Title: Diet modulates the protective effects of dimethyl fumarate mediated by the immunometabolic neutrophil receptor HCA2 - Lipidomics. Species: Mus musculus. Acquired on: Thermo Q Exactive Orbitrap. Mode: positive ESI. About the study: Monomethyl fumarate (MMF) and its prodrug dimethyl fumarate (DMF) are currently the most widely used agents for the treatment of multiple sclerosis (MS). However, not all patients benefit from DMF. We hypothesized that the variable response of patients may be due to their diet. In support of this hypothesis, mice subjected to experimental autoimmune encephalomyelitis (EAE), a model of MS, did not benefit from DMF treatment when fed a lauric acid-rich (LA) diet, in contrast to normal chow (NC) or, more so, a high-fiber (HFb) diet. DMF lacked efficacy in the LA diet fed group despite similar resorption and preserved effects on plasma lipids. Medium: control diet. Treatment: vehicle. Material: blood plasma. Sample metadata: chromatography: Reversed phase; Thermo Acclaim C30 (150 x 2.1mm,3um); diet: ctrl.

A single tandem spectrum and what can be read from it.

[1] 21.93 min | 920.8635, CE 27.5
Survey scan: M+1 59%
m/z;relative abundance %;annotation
67.055;29;C5H7+
69.070;25;C5H9+
71.086;58;C5H11+
81.070;73;C6H9+
83.086;61;C6H11+
85.101;39;C6H13+
91.949;43;
91.955;36;
95.086;100;C7H11+
97.102;38;C7H13+
109.101;51;C8H13+
111.118;23;C8H15+
121.102;27;C9H13+
123.117;34;C9H15+
135.117;19;C10H15+
239.237;37;C16H31O+
577.518;46;C37H69O4+
601.118;18;
619.563;21;C40H75O4+
621.580;54;C40H77O4+
647.593;66;
649.612;44;C42H81O4+
ID: triacylglycerol; TG 55:1; C58H110O6; [M+NH4]+.
